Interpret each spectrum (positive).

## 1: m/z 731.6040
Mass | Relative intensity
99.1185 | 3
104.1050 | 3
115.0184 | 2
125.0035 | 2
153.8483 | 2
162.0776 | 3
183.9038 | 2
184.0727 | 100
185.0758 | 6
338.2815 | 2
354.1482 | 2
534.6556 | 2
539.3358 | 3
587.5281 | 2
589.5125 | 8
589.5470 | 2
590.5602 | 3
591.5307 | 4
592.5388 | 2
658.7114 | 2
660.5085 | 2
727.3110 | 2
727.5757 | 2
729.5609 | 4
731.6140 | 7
Fragments are those of a sphingomyelin. Mass fits SM 36:1;O2, C41H83N2O6P, as [M+H]+. tR 801 s.

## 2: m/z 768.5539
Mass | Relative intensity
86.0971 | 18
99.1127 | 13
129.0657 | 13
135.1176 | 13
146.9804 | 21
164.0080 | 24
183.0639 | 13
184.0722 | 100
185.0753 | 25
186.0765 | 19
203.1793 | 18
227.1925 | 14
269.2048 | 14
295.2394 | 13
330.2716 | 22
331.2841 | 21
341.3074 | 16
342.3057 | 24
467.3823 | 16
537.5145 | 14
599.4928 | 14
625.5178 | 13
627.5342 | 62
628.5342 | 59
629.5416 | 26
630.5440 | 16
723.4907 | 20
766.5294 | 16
The ion is C43H79NO8P+. Likely class: Glycerophospholipids. Confidence 0.95. tR 468 s.
Assigned peaks: 86.0971: C5H12N+; 135.1176: C10H15+; 183.0639: C9H11O4+; 203.1793: C15H23+; 331.2841: C19H39O4+; 467.3823: C25H56O5P+; 627.5342: C41H71O4+; 630.5440: C40H72NO4+; 723.4907: C41H72O8P+ (loss of C2H7N)

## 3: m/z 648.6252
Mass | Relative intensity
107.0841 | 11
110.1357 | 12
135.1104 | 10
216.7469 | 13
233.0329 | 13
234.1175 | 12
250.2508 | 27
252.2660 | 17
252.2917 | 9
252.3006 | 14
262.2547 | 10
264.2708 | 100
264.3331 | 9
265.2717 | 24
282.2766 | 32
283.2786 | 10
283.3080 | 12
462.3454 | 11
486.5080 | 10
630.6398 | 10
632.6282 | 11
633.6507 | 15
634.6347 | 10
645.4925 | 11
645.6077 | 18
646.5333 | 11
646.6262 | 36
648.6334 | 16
Lipid: Cer 18:1;O2/24:1 (C42H81NO3, [M+H]+). tR 605 s.
Assigned peaks: 107.0841: C8H11+; 250.2508: C17H32N+; 252.2660: C17H34N+; 282.2766: C18H36NO+; 648.6334: C42H82NO3+ precursor

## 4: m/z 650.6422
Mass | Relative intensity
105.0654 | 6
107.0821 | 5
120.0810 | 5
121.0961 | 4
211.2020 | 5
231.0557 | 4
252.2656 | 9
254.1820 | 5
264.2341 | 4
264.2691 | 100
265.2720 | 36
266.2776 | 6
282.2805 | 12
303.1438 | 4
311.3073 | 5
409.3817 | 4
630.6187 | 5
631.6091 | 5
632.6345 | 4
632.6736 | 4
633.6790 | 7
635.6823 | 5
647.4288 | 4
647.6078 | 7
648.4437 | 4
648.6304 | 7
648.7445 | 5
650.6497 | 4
Level 3: Cer 18:1;O2/24:0 | C42H83NO3 | [M+H]+. tR 783 s.
Assigned peaks: 120.0810: C8H10N+; 252.2656: C17H34N+; 264.2691: C18H34N+; 282.2805: C18H36NO+; 632.6345: C42H82NO2+ (loss of H2O); 650.6497: C42H84NO3+ precursor

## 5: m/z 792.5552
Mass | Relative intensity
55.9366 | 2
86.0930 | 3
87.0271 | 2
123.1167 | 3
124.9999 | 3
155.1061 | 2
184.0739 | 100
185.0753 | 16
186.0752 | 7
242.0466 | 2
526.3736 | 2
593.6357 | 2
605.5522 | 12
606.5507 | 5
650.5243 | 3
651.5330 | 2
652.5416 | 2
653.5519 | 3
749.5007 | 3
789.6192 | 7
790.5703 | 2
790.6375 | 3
The ion is C45H79NO8P+. Likely class: Glycerophospholipids. Confidence 0.95. tR 551 s.
Assigned peaks: 186.0752: C8H12NO4+; 605.5522: C39H73O4+

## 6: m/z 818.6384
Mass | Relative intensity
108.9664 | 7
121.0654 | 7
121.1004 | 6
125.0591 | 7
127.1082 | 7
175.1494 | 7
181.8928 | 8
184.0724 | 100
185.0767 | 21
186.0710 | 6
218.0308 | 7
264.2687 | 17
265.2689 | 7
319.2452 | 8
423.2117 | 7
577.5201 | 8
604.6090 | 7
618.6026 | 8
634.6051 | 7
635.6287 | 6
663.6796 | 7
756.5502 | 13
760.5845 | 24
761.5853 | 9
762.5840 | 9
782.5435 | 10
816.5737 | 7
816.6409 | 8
The ion is C47H90NNaO6P+. This ion alone may not settle the call. Confidence 0.96. tR 629 s.
Assigned peaks: 121.0654: C8H9O+; 121.1004: C9H13+; 125.0591: C7H9O2+; 264.2687: C18H34N+

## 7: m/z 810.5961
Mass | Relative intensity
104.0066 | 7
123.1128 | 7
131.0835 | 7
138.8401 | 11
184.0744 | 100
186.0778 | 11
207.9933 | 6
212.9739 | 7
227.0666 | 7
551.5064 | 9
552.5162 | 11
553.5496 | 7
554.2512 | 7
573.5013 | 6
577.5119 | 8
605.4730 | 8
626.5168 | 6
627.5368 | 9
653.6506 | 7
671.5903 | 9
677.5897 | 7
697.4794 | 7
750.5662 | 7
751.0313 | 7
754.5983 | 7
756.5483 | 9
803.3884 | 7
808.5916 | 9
phosphatidylcholine; PC 38:4; C46H84NO8P; [M+H]+. tR 428 s.
Assigned peaks: 227.0666: C7H16O6P+; 552.5162: C38H66NO+; 627.5368: C41H71O4+; 697.4794: C39H70O8P+; 756.5483: C42H79NO8P+ (loss of C4H6)

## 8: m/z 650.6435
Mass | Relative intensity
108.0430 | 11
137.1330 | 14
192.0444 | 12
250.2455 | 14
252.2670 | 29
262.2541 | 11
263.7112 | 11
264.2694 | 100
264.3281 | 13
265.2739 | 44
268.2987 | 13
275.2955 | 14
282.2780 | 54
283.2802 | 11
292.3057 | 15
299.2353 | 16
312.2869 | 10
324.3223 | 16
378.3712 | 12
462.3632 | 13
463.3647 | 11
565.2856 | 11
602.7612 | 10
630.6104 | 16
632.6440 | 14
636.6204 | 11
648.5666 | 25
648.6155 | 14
Cer 18:1;O2/24:0, C42H83NO3, [M+H]+; ceramide by its class-specific fragments. Double-bond positions are not determined. tR 591 s.
Assigned peaks: 108.0430: C6H6NO+; 137.1330: C10H17+; 252.2670: C17H34N+; 262.2541: C18H32N+; 264.2694: C18H34N+; 268.2987: C18H38N+; 282.2780: C18H36NO+; 312.2869: C19H38NO2+; 324.3223: C21H42NO+; 378.3712: C25H48NO+

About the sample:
Instrument: maXis
Run type: blank
Title: 3D WinCF Tubes
